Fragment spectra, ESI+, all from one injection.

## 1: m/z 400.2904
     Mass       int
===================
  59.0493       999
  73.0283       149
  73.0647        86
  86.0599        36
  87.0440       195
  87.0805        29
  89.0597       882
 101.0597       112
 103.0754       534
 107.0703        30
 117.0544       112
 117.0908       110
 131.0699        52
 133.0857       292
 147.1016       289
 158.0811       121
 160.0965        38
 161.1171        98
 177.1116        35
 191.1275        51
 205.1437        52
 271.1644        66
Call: Peaks explained: 89.0597 C4H9O2+, 59.0493 C3H7O+. C18H42NO8+; most likely C18H38O8 as [M+NH4]+. No structure assigned. Confidence 0.97. Eluted at 170 s.

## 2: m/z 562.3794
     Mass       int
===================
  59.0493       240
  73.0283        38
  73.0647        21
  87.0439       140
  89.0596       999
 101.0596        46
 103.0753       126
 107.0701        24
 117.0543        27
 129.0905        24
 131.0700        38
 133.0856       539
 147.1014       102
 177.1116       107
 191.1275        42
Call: Main product ions: 133.0856 C6H13O3+, 89.0596 C4H9O2+. C25H56NO12+; most likely C25H52O12 as [M+NH4]+. No structure assigned. Likely class: Organooxygen compounds. Confidence 0.99. Eluted at 170 s.
Candidates for C25H52O12 [M+NH4]+, with the chance of each: CC(C)OCCOCCOCCOCCOCCOCCOCCOCCOCCOCCOCCO, p=0.06; CCOCCOCCOCCOCCOCCOCCOCCOCCOCCOCCOCCOC, p=0.05; CC(COCCOCCOCCOCCOCCO)OCC(C)OCC(C)OCCOCCOCCO (in silico), p=0.04; not listed, p=0.85

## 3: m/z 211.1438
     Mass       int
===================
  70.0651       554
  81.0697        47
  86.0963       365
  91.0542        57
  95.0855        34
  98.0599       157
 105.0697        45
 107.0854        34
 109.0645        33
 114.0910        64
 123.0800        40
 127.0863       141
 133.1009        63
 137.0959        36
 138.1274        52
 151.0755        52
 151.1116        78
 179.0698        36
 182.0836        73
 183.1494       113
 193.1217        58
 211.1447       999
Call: Assigned ions: 127.0863 C6H11N2O+, 98.0599 C5H8NO+, 86.0963 C5H12N+, 70.0651 C4H8N+. C11H18N2O2, [M+H]+: Cyclo(proline-leucine) or an isomer (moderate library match). CC(C)CC1NC(=O)C2CCCN2C1=O. Compound class: Carboxylic acids and derivatives. Eluted at 171 s.

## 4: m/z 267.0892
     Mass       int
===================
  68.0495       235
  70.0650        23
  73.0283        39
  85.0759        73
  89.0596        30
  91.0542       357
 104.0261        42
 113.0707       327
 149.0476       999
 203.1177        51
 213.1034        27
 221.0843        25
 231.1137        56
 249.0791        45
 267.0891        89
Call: Fragments: 149.0476 C5H10ClN2O+, 113.0707 C5H9N2O+, 91.0542 C7H7+, 68.0495 C4H6N+. C13H16ClN2O2+; most likely C13H15ClN2O2 as [M+H]+. No structure assigned. Confidence 0.94. Eluted at 172 s.

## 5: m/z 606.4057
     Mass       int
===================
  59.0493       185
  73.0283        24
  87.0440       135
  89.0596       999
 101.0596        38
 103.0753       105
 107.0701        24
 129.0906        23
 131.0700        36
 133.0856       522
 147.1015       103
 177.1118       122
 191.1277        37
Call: Fragment formulas: 133.0856 C6H13O3+, 89.0596 C4H9O2+, 59.0493 C3H7O+. C27H60NO13+; most likely C27H56O13 as [M+NH4]+. No structure assigned. Likely class: Organooxygen compounds. Confidence 0.99. Eluted at 172 s.

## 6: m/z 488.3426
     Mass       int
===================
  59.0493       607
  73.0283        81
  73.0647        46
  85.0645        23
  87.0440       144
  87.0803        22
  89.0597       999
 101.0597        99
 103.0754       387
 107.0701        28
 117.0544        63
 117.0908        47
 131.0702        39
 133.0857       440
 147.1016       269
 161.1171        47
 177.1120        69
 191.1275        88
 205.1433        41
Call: Fragments: 133.0857 C6H13O3+, 89.0597 C4H9O2+, 59.0493 C3H7O+. C22H50NO10+; most likely C22H46O10 as [M+NH4]+. No structure assigned. Confidence 0.98. Eluted at 172 s.
Candidates for C22H46O10 [M+NH4]+, with the chance of each: CCCOCCOCCOCCOCCOCCOCCOCCOCCOCCOC, p=0.28; COCCOCCOCCOCCOCCOCCOCCOCCOCCOC(C)C, p=0.11; not listed, p=0.61

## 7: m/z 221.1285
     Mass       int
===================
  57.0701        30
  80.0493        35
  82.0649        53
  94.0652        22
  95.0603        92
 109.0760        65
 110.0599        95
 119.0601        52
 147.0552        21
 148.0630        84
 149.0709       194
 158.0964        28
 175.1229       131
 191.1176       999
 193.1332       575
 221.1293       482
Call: Fragments: 193.1332 C11H17N2O+, 191.1176 C11H15N2O+, 175.1229 C11H15N2+, 149.0709 C8H9N2O+, 110.0599 C6H8NO+, 95.0603 C5H7N2+. C12H17N2O2+; most likely C12H16N2O2 as [M+H]+. No structure assigned. Confidence 0.83. Eluted at 172 s.

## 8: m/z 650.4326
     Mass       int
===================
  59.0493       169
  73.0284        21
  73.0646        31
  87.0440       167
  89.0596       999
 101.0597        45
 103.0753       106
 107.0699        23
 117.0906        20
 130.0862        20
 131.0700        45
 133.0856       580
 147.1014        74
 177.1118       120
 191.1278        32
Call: Peaks explained: 133.0856 C6H13O3+, 89.0596 C4H9O2+, 59.0493 C3H7O+. C29H64NO14+; most likely C29H60O14 as [M+NH4]+. No structure assigned. Likely class: Organooxygen compounds. Confidence 0.92. Eluted at 173 s.

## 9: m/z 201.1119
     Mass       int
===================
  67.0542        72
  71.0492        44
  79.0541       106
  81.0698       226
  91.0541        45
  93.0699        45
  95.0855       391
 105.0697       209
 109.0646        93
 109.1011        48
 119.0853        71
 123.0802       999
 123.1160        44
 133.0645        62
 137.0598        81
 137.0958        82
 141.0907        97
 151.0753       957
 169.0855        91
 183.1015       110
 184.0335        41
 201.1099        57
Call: C10H17O4+; most likely C10H16O4 as [M+H]+. No structure assigned. Confidence 0.86. Eluted at 173 s.

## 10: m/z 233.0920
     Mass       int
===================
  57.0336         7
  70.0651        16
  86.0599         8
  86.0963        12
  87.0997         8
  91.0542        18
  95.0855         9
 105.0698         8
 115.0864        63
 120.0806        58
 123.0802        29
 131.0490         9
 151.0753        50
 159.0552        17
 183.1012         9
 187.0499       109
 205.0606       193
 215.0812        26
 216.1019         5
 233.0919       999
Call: Fragment formulas: 205.0606 C10H9N2O3+, 187.0499 C10H7N2O2+, 151.0753 C9H11O2+, 120.0806 C8H10N+. Composition C12H13N2O3+; not identified further. Confidence 1.00. Eluted at 173 s.

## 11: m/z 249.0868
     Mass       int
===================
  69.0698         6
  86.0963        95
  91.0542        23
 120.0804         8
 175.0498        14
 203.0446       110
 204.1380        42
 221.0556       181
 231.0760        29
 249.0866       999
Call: Fragments: 231.0760 C12H11N2O3+, 221.0556 C10H9N2O4+, 203.0446 C10H7N2O3+, 91.0542 C7H7+. C12H13N2O4+; most likely C12H12N2O4 as [M+H]+. No structure assigned. Confidence 0.94. Eluted at 174 s.
Candidates for C12H12N2O4 [M+H]+, with the chance of each: Hydroxynalidixic acid, CCn1cc(C(=O)O)c(=O)c2ccc(CO)nc21, p=0.10; CCn1cc(C(=O)O)c(=O)c2cc(O)c(C)nc21, p=0.04; not listed, p=0.86

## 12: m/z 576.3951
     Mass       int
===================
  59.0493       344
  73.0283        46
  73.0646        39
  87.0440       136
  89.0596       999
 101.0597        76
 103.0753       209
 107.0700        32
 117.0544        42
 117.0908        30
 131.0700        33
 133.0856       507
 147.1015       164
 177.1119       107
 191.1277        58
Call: Assigned ions: 133.0856 C6H13O3+, 103.0753 C5H11O2+, 89.0596 C4H9O2+, 59.0493 C3H7O+. C26H58NO12+; most likely C26H54O12 as [M+NH4]+. No structure assigned. Likely class: Organooxygen compounds. Confidence 0.98. Eluted at 174 s.
Candidates for C26H54O12 [M+NH4]+, with the chance of each: COCCOCCOCCOCCOCCOCCOCCOCCOCCOCCOCCOC(C)C, p=0.21; CCCOCCOCCOCCOCCOCCOCCOCCOCCOCCOCCOCCOC, p=0.09; CCCOCCOCCOCCOCC(COCCOCCOCCOC)OCCOCCOCCOC, p=0.04; not listed, p=0.66

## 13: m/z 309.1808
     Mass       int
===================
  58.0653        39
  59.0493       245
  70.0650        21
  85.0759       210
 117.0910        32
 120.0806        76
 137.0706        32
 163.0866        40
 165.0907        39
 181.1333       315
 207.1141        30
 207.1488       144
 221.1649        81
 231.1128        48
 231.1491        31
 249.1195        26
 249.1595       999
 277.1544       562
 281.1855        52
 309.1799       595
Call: Assigned ions: 277.1544 C15H21N2O3+, 249.1595 C14H21N2O2+, 181.1333 C10H17N2O+, 59.0493 C3H7O+. C16H25N2O4+; most likely C16H24N2O4 as [M+H]+. No structure assigned. Confidence 0.73. Eluted at 174 s.

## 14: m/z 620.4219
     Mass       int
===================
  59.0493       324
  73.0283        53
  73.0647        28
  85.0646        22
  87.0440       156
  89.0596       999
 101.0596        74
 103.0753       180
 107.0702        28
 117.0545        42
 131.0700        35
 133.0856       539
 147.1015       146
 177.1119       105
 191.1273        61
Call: Peaks explained: 133.0856 C6H13O3+, 103.0753 C5H11O2+, 89.0596 C4H9O2+, 59.0493 C3H7O+. C28H62NO13+; most likely C28H58O13 as [M+NH4]+. No structure assigned. Likely class: Organooxygen compounds. Confidence 0.96. Eluted at 175 s.

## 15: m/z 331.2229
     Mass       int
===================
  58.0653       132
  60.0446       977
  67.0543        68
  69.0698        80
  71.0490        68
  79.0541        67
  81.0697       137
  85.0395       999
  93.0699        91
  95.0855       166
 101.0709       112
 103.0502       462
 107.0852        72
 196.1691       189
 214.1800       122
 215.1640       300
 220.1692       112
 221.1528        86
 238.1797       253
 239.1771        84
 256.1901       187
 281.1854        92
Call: Fragment formulas: 215.1640 C12H23O3+, 103.0502 C3H7N2O2+, 85.0395 C3H5N2O+, 60.0446 C2H6NO+. Ion formula probably C16H31N2O5+. Confidence 0.57. Eluted at 175 s.

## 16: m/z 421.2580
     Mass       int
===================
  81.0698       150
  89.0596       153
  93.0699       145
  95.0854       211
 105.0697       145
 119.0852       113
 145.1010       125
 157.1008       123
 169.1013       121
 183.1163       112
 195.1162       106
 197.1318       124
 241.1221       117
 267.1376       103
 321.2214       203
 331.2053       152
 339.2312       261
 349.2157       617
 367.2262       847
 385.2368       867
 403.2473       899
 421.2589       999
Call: Main product ions: 403.2473 C24H35O5+, 385.2368 C24H33O4+, 367.2262 C24H31O3+, 349.2157 C24H29O2+, 339.2312 C23H31O2+, 95.0854 C7H11+. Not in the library, but it fragments like Dehydrocholic acid (CC(CCC(=O)O)C1CCC2C3C(=O)CC4CC(=O)CCC4(C)C3CC(=O)C12C) offset by +18.0106 = +H2O. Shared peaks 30, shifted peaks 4. Ion formula C24H37O6+. Reads as water added: a hydrated form, or a less dehydrated ion of the same compound. The scaffold is a hypothesis. Eluted at 175 s.

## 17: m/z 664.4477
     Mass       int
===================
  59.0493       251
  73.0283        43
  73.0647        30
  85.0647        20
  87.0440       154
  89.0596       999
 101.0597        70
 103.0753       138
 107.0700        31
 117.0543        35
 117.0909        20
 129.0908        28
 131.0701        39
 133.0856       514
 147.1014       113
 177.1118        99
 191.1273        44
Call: Fragments: 133.0856 C6H13O3+, 89.0596 C4H9O2+. C30H66NO14+; most likely C30H62O14 as [M+NH4]+. No structure assigned. Likely class: Organooxygen compounds. Confidence 0.97. Eluted at 175 s.

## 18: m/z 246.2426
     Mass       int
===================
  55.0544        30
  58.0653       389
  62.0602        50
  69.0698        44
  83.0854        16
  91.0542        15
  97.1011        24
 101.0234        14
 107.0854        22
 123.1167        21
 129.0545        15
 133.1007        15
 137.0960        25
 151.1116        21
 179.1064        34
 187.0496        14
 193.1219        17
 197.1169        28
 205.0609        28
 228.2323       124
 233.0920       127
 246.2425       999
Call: Main product ions: 228.2323 C14H30NO+, 97.1011 C7H13+, 69.0698 C5H9+, 62.0602 C2H8NO+, 58.0653 C3H8N+, 55.0544 C4H7+. C14H32NO2+; most likely C14H31NO2 as [M+H]+. No structure assigned. Confidence 0.91. Eluted at 176 s.
Candidates for C14H31NO2 [M+H]+, with the chance of each: 2-hydroxy-N,N-dimethyldodecan-1-amine oxide, CCCCCCCCCCC(O)C[N+](C)(C)[O-], p=0.11; not listed, p=0.89

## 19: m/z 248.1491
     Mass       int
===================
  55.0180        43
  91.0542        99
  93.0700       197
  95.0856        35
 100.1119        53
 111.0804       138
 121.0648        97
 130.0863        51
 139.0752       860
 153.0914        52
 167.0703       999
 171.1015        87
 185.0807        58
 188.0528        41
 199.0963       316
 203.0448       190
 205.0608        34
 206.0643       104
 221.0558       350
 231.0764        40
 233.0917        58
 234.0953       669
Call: Fragments: 199.0963 C10H15O4+, 167.0703 C9H11O3+, 139.0752 C8H11O2+, 111.0804 C7H11O+, 93.0700 C7H9+, 91.0542 C7H7+. C11H22NO5+; most likely C11H18O5 as [M+NH4]+. No structure assigned. Confidence 0.99. Eluted at 177 s.

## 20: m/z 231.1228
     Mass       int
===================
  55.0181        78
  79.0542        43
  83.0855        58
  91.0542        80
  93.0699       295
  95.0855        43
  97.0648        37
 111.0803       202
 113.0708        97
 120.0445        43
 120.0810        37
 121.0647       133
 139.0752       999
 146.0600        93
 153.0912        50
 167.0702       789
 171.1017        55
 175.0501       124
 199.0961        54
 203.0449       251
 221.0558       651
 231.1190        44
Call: Fragment formulas: 167.0702 C9H11O3+, 139.0752 C8H11O2+, 93.0699 C7H9+. C11H19O5+; most likely C11H18O5 as [M+H]+. No structure assigned. Confidence 0.99. Eluted at 177 s.
Candidates for C11H18O5 [M+H]+, with the chance of each: dimethyl 4-oxononanedioate, COC(=O)CCCCC(=O)CCC(=O)OC, p=0.33; dimethyl (2R,5R)-2,5-dimethyl-4-oxoheptanedioate, COC(=O)CC(C)C(=O)CC(C)C(=O)OC, p=0.05; not listed, p=0.62

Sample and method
Source given for the study: community of bacterial strains
Acquired on: Q Exactive Plus
Preparation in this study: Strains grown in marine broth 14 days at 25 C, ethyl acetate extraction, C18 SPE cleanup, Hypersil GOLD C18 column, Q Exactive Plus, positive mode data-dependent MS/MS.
Study design: Bacterial strains were isolated from the Neptune's Cup sponge Cliona patera, grown in marine broth and extracted with ethyl acetate. Extracts of quorum sensing inhibitory strains were profiled by LC-MS/MS molecular networking to compare their chemistry.
Material: bacterial culture ethyl acetate extract
Medium: marine broth
Extract: ethyl acetate
Method: Q Exactive Plus, C18, positive mode
Setting: sponge outer cup
Project: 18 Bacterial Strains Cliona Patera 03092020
